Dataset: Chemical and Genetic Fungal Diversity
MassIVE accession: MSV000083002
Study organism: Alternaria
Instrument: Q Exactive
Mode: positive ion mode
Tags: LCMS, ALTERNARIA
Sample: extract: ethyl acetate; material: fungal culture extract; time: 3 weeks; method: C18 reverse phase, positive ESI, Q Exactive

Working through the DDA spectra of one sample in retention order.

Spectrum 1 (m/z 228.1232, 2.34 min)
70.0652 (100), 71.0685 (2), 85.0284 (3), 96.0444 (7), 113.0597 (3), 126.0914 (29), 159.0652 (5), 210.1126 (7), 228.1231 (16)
Likely formula C11H17NO4 ([M+H]+, ion C11H18NO4+). Estimated probability 0.86.
Peaks: 70.0652 C4H8N+ | 96.0444 C5H6NO+ | 126.0914 C7H12NO+ | 159.0652 C7H11O4+ | 210.1126 C11H16NO3+ | 228.1231 C11H18NO4+ precursor

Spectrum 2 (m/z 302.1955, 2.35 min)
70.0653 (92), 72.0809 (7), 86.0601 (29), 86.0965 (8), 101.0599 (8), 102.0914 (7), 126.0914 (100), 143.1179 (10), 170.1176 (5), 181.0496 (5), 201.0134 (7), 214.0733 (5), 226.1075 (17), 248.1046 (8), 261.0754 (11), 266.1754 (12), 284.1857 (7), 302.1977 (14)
The ion is C15H28NO5+. Estimated probability 0.98.
Peaks: 70.0653 C4H8N+ | 72.0809 C4H10N+ | 86.0601 C4H8NO+ | 86.0965 C5H12N+ | 101.0599 C5H9O2+ | 102.0914 C5H12NO+ | 126.0914 C7H12NO+ | 170.1176 C9H16NO2+ | 266.1754 C15H24NO3+ | 284.1857 C15H26NO4+ | 302.1977 C15H28NO5+ precursor

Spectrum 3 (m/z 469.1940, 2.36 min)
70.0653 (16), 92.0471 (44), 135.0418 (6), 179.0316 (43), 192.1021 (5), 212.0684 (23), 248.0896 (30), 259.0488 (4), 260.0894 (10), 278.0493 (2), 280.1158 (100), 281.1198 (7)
Not annotated.

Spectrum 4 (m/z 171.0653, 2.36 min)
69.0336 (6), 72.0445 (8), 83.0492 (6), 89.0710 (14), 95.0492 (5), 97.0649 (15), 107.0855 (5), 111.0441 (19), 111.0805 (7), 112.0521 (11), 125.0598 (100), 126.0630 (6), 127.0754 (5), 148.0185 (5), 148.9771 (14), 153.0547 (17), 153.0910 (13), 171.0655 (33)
Likely formula C8H10O4 ([M+H]+, ion C8H11O4+). Estimated probability 0.97.
Peaks: 69.0336 C4H5O+ | 83.0492 C5H7O+ | 95.0492 C6H7O+ | 97.0649 C6H9O+ | 111.0441 C6H7O2+ | 125.0598 C7H9O2+ | 127.0754 C7H11O2+ | 153.0547 C8H9O3+ | 171.0655 C8H11O4+ precursor
Candidates for C8H10O4 [M+H]+, with the chance of each: Penicillic acid, C=C(C)C(=O)C(=CC(=O)O)OC, p=0.15 | 5-hydroxy-4-methoxy-5-prop-1-en-2-ylfuran-2-one, C=C(C)C1(O)OC(=O)C=C1OC, p=0.06 | none of these, p=0.79

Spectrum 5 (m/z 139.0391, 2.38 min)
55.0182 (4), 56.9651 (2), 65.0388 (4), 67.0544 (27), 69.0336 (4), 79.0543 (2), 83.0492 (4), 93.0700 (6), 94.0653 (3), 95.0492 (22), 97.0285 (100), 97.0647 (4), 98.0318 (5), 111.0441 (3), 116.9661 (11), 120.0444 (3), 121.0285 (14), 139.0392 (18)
The ion is C7H7O3+. Estimated probability 0.98.
Peaks: 65.0388 C5H5+ | 67.0544 C5H7+ | 95.0492 C6H7O+ | 97.0285 C5H5O2+ | 121.0285 C7H5O2+ | 139.0392 C7H7O3+ precursor

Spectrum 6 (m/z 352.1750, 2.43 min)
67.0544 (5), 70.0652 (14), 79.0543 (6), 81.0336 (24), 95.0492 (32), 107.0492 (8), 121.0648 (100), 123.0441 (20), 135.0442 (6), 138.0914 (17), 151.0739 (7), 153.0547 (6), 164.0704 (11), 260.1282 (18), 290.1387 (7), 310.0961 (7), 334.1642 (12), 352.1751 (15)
Likely formula C18H25NO6 ([M+H]+, ion C18H26NO6+). Class: Phenols. Estimated probability 0.91.
Peaks: 67.0544 C5H7+ | 70.0652 C4H8N+ | 79.0543 C6H7+ | 81.0336 C5H5O+ | 95.0492 C6H7O+ | 107.0492 C7H7O+ | 121.0648 C8H9O+ | 123.0441 C7H7O2+ | 135.0442 C8H7O2+ | 138.0914 C8H12NO+ | 153.0547 C8H9O3+ | 164.0704 C9H10NO2+ | 260.1282 C15H18NO3+ | 290.1387 C16H20NO4+ | 334.1642 C18H24NO5+ | 352.1751 C18H26NO6+ precursor
Candidates for C18H25NO6 [M+H]+, with the chance of each: CC(O)C(O)C(O)C(O)C=CC=CC(=O)NCCc1ccc(O)cc1 (in silico), p=0.21 | none of these, p=0.79

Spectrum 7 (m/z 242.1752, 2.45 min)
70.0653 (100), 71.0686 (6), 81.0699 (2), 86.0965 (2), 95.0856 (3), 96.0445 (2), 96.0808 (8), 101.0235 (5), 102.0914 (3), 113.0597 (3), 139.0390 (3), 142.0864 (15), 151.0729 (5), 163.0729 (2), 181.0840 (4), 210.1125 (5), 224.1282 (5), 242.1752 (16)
Likely formula C13H23NO3 ([M+H]+, ion C13H24NO3+). Estimated probability 0.90.
Peaks: 70.0653 C4H8N+ | 96.0808 C6H10N+ | 101.0235 C4H5O3+ | 142.0864 C7H12NO2+ | 242.1752 C13H24NO3+ precursor

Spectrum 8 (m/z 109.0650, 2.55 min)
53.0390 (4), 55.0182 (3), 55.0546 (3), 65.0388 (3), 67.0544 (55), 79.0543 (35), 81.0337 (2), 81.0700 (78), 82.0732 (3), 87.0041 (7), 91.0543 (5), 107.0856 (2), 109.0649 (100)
The ion is C7H9O+. Estimated probability 1.00.
Peaks: 53.0390 C4H5+ | 67.0544 C5H7+ | 79.0543 C6H7+ | 81.0700 C6H9+ | 91.0543 C7H7+ | 109.0649 C7H9O+ precursor

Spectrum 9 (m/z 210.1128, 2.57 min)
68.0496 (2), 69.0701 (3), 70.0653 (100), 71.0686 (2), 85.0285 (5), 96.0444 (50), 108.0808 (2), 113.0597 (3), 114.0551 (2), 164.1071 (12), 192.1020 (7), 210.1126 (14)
The ion is C11H16NO3+. Estimated probability 1.00.
Peaks: 70.0653 C4H8N+ | 85.0285 C4H5O2+ | 96.0444 C5H6NO+ | 164.1071 C10H14NO+ | 192.1020 C11H14NO2+ | 210.1126 C11H16NO3+ precursor

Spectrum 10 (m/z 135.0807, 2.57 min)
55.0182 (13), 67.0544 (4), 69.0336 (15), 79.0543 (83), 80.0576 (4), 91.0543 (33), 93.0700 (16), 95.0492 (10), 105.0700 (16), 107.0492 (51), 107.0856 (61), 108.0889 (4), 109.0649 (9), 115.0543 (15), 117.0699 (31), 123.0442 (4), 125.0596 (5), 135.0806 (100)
The ion is C9H11O+. Estimated probability 1.00.
Peaks: 55.0182 C3H3O+ | 67.0544 C5H7+ | 69.0336 C4H5O+ | 79.0543 C6H7+ | 91.0543 C7H7+ | 93.0700 C7H9+ | 95.0492 C6H7O+ | 105.0700 C8H9+ | 107.0492 C7H7O+ | 107.0856 C8H11+ | 109.0649 C7H9O+ | 117.0699 C9H9+ | 135.0806 C9H11O+ precursor

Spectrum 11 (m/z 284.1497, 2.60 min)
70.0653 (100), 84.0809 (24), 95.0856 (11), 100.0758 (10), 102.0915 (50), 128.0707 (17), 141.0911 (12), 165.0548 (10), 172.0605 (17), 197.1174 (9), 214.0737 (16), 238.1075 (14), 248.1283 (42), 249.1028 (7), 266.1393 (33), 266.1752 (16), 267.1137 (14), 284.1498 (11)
Ion formula probably C14H22NO5+. Estimated probability 0.63.
Peaks: 70.0653 C4H8N+ | 84.0809 C5H10N+ | 95.0856 C7H11+ | 100.0758 C5H10NO+ | 102.0915 C5H12NO+ | 128.0707 C6H10NO2+ | 141.0911 C8H13O2+ | 165.0548 C9H9O3+ | 172.0605 C7H10NO4+ | 197.1174 C11H17O3+ | 238.1075 C12H16NO4+ | 248.1283 C14H18NO3+ | 266.1393 C14H20NO4+ | 284.1498 C14H22NO5+ precursor

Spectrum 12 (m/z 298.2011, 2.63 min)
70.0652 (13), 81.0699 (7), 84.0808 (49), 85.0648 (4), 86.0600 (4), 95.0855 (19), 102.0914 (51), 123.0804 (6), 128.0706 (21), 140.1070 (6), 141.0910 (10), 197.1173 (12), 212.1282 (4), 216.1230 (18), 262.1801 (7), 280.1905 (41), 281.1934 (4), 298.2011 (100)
Likely formula C16H27NO4 ([M+H]+, ion C16H28NO4+). Class: Pyrrolidines. Estimated probability 0.97.
Peaks: 70.0652 C4H8N+ | 81.0699 C6H9+ | 84.0808 C5H10N+ | 85.0648 C5H9O+ | 86.0600 C4H8NO+ | 95.0855 C7H11+ | 102.0914 C5H12NO+ | 123.0804 C8H11O+ | 128.0706 C6H10NO2+ | 140.1070 C8H14NO+ | 141.0910 C8H13O2+ | 197.1173 C11H17O3+ | 212.1282 C11H18NO3+ | 216.1230 C10H18NO4+ | 262.1801 C16H24NO2+ | 280.1905 C16H26NO3+ | 298.2011 C16H28NO4+ precursor

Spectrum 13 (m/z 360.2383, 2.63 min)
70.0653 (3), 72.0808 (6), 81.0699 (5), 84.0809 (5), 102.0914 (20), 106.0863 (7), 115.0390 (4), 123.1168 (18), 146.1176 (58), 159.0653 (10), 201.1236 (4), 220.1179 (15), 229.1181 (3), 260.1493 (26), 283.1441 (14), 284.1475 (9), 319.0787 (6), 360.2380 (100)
Likely formula C18H33NO6 ([M+H]+, ion C18H34NO6+). Class: Fatty Acyls. Estimated probability 0.96.
Peaks: 70.0653 C4H8N+ | 72.0808 C4H10N+ | 81.0699 C6H9+ | 84.0809 C5H10N+ | 102.0914 C5H12NO+ | 106.0863 C4H12NO2+ | 115.0390 C5H7O3+ | 123.1168 C9H15+ | 146.1176 C7H16NO2+ | 159.0653 C7H11O4+ | 220.1179 C9H18NO5+ | 260.1493 C12H22NO5+ | 360.2380 C18H34NO6+ precursor
Candidates for C18H33NO6 [M+H]+, with the chance of each: COC(=O)CCC(=O)OCCOCCN1C(C)(C)CC(O)CC1(C)C (in silico), p=0.13 | COC(=O)CCC(=O)OC1CC(C)(C)N(OCC(C)(C)O)C(C)(C)C1, p=0.07 | none of these, p=0.80

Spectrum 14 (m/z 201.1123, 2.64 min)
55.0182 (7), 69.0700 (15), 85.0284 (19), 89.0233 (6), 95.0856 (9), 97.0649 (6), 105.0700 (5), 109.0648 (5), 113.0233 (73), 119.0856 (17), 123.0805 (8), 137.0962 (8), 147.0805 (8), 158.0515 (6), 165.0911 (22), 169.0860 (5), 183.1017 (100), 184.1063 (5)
The ion is C10H17O4+. Estimated probability 1.00.
Peaks: 55.0182 C3H3O+ | 69.0700 C5H9+ | 85.0284 C4H5O2+ | 89.0233 C3H5O3+ | 95.0856 C7H11+ | 97.0649 C6H9O+ | 105.0700 C8H9+ | 109.0648 C7H9O+ | 113.0233 C5H5O3+ | 119.0856 C9H11+ | 123.0805 C8H11O+ | 137.0962 C9H13O+ | 147.0805 C10H11O+ | 165.0911 C10H13O2+ | 169.0860 C9H13O3+ | 183.1017 C10H15O3+

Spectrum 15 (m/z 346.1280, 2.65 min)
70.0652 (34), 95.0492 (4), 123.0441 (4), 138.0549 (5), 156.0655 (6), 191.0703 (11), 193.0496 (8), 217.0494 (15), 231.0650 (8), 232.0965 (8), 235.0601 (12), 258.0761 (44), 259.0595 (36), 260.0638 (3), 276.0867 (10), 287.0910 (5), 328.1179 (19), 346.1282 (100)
Likely formula C18H19NO6 ([M+H]+, ion C18H20NO6+). Estimated probability 0.85.
Peaks: 70.0652 C4H8N+ | 95.0492 C6H7O+ | 123.0441 C7H7O2+ | 138.0549 C7H8NO2+ | 156.0655 C7H10NO3+ | 191.0703 C11H11O3+ | 193.0496 C10H9O4+ | 217.0494 C12H9O4+ | 231.0650 C13H11O4+ | 232.0965 C13H14NO3+ | 235.0601 C12H11O5+ | 258.0761 C14H12NO4+ | 259.0595 C14H11O5+ | 276.0867 C14H14NO5+ | 287.0910 C16H15O5+ | 328.1179 C18H18NO5+ | 346.1282 C18H20NO6+ precursor

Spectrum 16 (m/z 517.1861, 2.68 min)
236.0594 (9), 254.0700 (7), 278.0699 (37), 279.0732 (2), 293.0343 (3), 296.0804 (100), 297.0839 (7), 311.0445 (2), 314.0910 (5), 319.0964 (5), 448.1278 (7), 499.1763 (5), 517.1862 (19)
No confident match or formula.

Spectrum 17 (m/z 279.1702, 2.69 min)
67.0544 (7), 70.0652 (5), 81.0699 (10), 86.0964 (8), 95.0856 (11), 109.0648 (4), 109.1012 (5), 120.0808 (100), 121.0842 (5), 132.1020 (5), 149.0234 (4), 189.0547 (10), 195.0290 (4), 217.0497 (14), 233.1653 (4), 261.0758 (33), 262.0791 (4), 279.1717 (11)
Likely formula C15H22N2O3 ([M+H]+, ion C15H23N2O3+). Estimated probability 0.97.
Peaks: 67.0544 C5H7+ | 70.0652 C4H8N+ | 81.0699 C6H9+ | 86.0964 C5H12N+ | 95.0856 C7H11+ | 109.1012 C8H13+ | 120.0808 C8H10N+ | 132.1020 C6H14NO2+ | 233.1653 C14H21N2O+ | 279.1717 C15H23N2O3+ precursor

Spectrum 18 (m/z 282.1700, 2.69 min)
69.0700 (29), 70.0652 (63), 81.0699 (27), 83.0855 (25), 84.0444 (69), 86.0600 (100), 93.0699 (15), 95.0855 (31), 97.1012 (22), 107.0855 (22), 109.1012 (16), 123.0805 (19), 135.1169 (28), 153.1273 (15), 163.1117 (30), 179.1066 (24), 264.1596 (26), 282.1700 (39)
The ion is C15H24NO4+. Estimated probability 0.99.
Peaks: 69.0700 C5H9+ | 70.0652 C4H8N+ | 81.0699 C6H9+ | 83.0855 C6H11+ | 84.0444 C4H6NO+ | 86.0600 C4H8NO+ | 93.0699 C7H9+ | 95.0855 C7H11+ | 97.1012 C7H13+ | 107.0855 C8H11+ | 109.1012 C8H13+ | 123.0805 C8H11O+ | 135.1169 C10H15+ | 153.1273 C10H17O+ | 163.1117 C11H15O+ | 179.1066 C11H15O2+ | 264.1596 C15H22NO3+ | 282.1700 C15H24NO4+ precursor

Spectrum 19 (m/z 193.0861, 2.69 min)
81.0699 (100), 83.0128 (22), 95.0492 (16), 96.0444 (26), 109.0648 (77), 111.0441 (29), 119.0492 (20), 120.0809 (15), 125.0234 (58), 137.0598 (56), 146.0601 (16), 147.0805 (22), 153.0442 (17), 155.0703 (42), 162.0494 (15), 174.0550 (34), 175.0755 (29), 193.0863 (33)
The ion is best explained as C11H13O3+.
Peaks: 81.0699 C6H9+ | 83.0128 C4H3O2+ | 95.0492 C6H7O+ | 109.0648 C7H9O+ | 111.0441 C6H7O2+ | 119.0492 C8H7O+ | 125.0234 C6H5O3+ | 137.0598 C8H9O2+ | 147.0805 C10H11O+ | 155.0703 C8H11O3+ | 175.0755 C11H11O2+ | 193.0863 C11H13O3+ precursor

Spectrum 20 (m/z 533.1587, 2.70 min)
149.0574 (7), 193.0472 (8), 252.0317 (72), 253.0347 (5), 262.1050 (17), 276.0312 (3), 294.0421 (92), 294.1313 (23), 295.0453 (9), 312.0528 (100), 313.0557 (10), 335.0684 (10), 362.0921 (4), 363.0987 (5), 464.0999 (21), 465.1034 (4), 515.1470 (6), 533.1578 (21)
Unknown.

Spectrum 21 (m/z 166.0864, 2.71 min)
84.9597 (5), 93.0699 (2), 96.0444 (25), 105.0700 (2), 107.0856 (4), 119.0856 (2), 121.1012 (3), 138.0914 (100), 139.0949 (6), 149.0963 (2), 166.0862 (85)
The ion is C9H12NO2+. Estimated probability 0.98.
Peaks: 96.0444 C5H6NO+ | 138.0914 C8H12NO+ | 166.0862 C9H12NO2+ precursor

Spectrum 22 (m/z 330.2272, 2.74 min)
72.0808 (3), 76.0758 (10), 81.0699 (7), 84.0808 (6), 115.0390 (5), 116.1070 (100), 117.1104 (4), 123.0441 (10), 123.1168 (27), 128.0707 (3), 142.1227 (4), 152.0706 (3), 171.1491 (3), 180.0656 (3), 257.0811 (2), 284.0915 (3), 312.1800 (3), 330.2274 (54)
Likely formula C17H31NO5 ([M+H]+, ion C17H32NO5+). Class: Fatty Acyls. Estimated probability 0.94.
Peaks: 76.0758 C3H10NO+ | 81.0699 C6H9+ | 84.0808 C5H10N+ | 115.0390 C5H7O3+ | 116.1070 C6H14NO+ | 123.0441 C7H7O2+ | 123.1168 C9H15+ | 142.1227 C8H16NO+ | 330.2274 C17H32NO5+ precursor
Candidates for C17H31NO5 [M+H]+, with the chance of each: COCCN1C(C)(C)CC(OC(=O)CCCC(=O)O)CC1(C)C (in silico), p=0.09 | COCCN1C(C)(C)CC(OC(=O)CCC(=O)OC)CC1(C)C (in silico), p=0.06 | none of these, p=0.85

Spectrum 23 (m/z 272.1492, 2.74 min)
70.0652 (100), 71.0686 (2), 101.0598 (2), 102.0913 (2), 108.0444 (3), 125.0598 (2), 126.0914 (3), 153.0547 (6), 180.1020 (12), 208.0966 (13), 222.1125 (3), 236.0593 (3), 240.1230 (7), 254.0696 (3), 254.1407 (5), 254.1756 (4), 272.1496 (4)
Likely formula C13H21NO5 ([M+H]+, ion C13H22NO5+). Estimated probability 0.92.
Peaks: 70.0652 C4H8N+ | 153.0547 C8H9O3+ | 180.1020 C10H14NO2+ | 208.0966 C11H14NO3+ | 240.1230 C12H18NO4+ | 272.1496 C13H22NO5+ precursor

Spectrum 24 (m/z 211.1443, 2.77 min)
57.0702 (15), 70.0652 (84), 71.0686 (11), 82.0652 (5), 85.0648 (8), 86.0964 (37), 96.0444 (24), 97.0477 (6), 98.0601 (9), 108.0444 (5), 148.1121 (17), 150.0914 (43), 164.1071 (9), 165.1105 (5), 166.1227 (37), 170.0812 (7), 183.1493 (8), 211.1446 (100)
The ion is C11H19N2O2+. Estimated probability 1.00.
Peaks: 57.0702 C4H9+ | 70.0652 C4H8N+ | 82.0652 C5H8N+ | 85.0648 C5H9O+ | 86.0964 C5H12N+ | 96.0444 C5H6NO+ | 98.0601 C5H8NO+ | 108.0444 C6H6NO+ | 148.1121 C10H14N+ | 150.0914 C9H12NO+ | 164.1071 C10H14NO+ | 166.1227 C10H16NO+ | 183.1493 C10H19N2O+ | 211.1446 C11H19N2O2+ precursor

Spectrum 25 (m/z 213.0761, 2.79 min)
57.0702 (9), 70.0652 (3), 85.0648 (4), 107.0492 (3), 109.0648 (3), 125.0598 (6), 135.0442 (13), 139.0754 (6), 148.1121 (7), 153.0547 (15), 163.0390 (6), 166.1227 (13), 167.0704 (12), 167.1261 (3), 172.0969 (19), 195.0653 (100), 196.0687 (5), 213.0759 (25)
Likely formula C10H12O5 ([M+H]+, ion C10H13O5+). Estimated probability 0.97.
Peaks: 57.0702 C4H9+ | 85.0648 C5H9O+ | 125.0598 C7H9O2+ | 135.0442 C8H7O2+ | 139.0754 C8H11O2+ | 153.0547 C8H9O3+ | 163.0390 C9H7O3+ | 167.0704 C9H11O3+ | 195.0653 C10H11O4+ | 213.0759 C10H13O5+ precursor

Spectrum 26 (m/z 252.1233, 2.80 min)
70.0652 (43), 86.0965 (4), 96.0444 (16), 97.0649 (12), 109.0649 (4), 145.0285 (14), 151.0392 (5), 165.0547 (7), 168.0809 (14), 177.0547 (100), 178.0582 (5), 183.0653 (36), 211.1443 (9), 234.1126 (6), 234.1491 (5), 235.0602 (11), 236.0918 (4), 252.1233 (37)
The ion is C13H18NO4+. Estimated probability 0.97.
Peaks: 70.0652 C4H8N+ | 86.0965 C5H12N+ | 96.0444 C5H6NO+ | 97.0649 C6H9O+ | 151.0392 C8H7O3+ | 165.0547 C9H9O3+ | 168.0809 C12H10N+ | 177.0547 C10H9O3+ | 183.0653 C9H11O4+ | 234.1126 C13H16NO3+ | 236.0918 C12H14NO4+ | 252.1233 C13H18NO4+ precursor

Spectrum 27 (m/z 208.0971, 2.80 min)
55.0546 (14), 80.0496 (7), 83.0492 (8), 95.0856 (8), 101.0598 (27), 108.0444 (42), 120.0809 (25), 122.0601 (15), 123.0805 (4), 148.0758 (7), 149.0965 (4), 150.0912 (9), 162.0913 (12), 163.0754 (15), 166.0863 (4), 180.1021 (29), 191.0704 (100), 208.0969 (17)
The ion is C11H14NO3+. Estimated probability 0.99.
Peaks: 55.0546 C4H7+ | 80.0496 C5H6N+ | 83.0492 C5H7O+ | 95.0856 C7H11+ | 101.0598 C5H9O2+ | 108.0444 C6H6NO+ | 120.0809 C8H10N+ | 122.0601 C7H8NO+ | 123.0805 C8H11O+ | 148.0758 C9H10NO+ | 149.0965 C10H13O+ | 150.0912 C9H12NO+ | 162.0913 C10H12NO+ | 163.0754 C10H11O2+ | 180.1021 C10H14NO2+ | 191.0704 C11H11O3+ | 208.0969 C11H14NO3+ precursor

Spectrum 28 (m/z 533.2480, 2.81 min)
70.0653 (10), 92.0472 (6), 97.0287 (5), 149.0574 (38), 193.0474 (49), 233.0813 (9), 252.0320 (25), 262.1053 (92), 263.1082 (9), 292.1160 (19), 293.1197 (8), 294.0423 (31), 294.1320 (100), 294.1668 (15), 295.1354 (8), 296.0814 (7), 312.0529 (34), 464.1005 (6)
No annotation.

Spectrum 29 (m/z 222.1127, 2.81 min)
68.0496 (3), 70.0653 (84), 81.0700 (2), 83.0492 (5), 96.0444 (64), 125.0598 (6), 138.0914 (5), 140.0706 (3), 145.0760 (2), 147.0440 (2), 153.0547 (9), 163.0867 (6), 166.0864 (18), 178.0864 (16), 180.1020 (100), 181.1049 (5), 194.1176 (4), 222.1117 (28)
The ion is C12H16NO3+. Estimated probability 0.99.
Peaks: 70.0653 C4H8N+ | 83.0492 C5H7O+ | 96.0444 C5H6NO+ | 125.0598 C7H9O2+ | 138.0914 C8H12NO+ | 153.0547 C8H9O3+ | 166.0864 C9H12NO2+ | 178.0864 C10H12NO2+ | 180.1020 C10H14NO2+ | 222.1117 C12H16NO3+ precursor
